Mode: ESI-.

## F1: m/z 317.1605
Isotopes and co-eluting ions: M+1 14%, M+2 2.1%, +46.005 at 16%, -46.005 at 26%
59.0138 | 1.00 "C2H3O2-" / 99.0454 | 0.59 "C5H7O2-" / 87.0089 | 0.48 "C3H3O3-" / 317.1606 | 0.43 "C15H25O7- precursor" / 57.0346 | 0.35 "C3H5O-" / 113.0609 | 0.27 "C6H9O2-" / 95.0499 | 0.22 "C6H7O-" / 154.0119 | 0.19 / 156.8011 | 0.18 / 270.7899 | 0.18 / 89.9722 | 0.17
What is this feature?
Composition C15H25O7-; not identified further. Estimated probability 0.92. Retention 12.8 min. Collision energy 30.

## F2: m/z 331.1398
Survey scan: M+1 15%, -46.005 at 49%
59.0138 | 1.00 "C2H3O2-" / 271.1222 | 0.11 / 87.0087 | 0.09 "C3H3O3-" / 73.0295 | 0.08 "C3H5O2-"
Identity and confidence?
Composition C15H23O8-; not identified further. Estimated probability 0.99. Retention 12.8 min. Collision energy 30.

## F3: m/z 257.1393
257.1408 | 1.00 "C13H21O5- precursor" / 87.0088 | 0.58 "C3H3O3- (loss of C10H18O2)" / 153.0930 | 0.48 "C9H13O2- (loss of C4H8O3)" / 59.0138 | 0.47 "C2H3O2- (loss of C11H18O3)" / 137.0619 | 0.31 / 97.0659 | 0.30 "C6H9O- (loss of C7H12O4)" / 73.0296 | 0.26 "C3H5O2- (loss of C10H16O3)" / 80.9527 | 0.22
Identity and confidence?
Composition C13H21O5-; not identified further. Estimated probability 0.97. Retention 12.8 min. Collision energy 30.

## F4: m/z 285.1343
59.0139 | 1.00 "C2H3O2-" / 87.0086 | 0.59 "C3H3O3- (loss of C11H18O3)" / 267.1985 | 0.33 / 70.9059 | 0.26 / 277.9794 | 0.25
Annotation?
Composition C14H21O6-; not identified further. Estimated probability 0.91. Retention 12.8 min. Collision energy 30.

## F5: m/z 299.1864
299.1875 | 1.00 "C16H27O5- precursor" / 59.0139 | 0.86 "C2H3O2-" / 87.0088 | 0.54 "C3H3O3-"
What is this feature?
Composition C16H27O5-; not identified further. Estimated probability 0.98. Retention 12.8 min. Collision energy 30.

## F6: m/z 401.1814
59.0139 | 1.00 "C2H3O2-" / 57.0347 | 0.21 "C3H5O-" / 178.1918 | 0.16 / 341.0322 | 0.15
Annotation?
Composition C19H29O9-; not identified further. Estimated probability 0.90. Retention 12.8 min. Collision energy 30.

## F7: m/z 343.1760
59.0139 | 1.00 "C2H3O2-" / 87.0087 | 0.30 "C3H3O3-" / 91.0668 | 0.28 / 73.0297 | 0.24 "C3H5O2-" / 123.0629 | 0.19
What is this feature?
Composition C17H27O7-; not identified further. Estimated probability 0.94. Retention 12.8 min. Collision energy 30.

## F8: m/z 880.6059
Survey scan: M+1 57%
303.2330 | 1.00 "C20H31O2-" / 295.2642 | 0.43 "C19H35O2-" / 806.5706 | 0.30 "C46H81NO8P- (loss of C3H6O2)" / 301.2173 | 0.16 "C20H29O2-" / 520.3408 | 0.09 "C26H51NO7P-" / 297.2801 | 0.09 "C19H37O2-" / 259.2431 | 0.07 "C19H31-" / 304.2363 | 0.07 / 807.5735 | 0.06 / 168.0431 | 0.05 "C4H11NO4P-" / 224.0693 | 0.04 / 296.2678 | 0.03 / 257.2273 | 0.03
Annotation?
Head-group and chain ions give phosphatidylcholine: PC 19:1_20:4, C47H84NO8P, [M+CH3COO]-. Retention 12.8 min. Collision energy 30.

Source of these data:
Sample origin: Caenorhabditis elegans
Mass spectrometer: Thermo Orbitrap ID-X Tribrid
Medium: NGM plates with OP50, 51 mM NaCl
Time: day 1 adult
Genotype: wild type
Method: negative mode lipidomics, C18
Material: whole worms (day 1 adults)
Sample metadata: sample source: C.Elegans tissue
Title: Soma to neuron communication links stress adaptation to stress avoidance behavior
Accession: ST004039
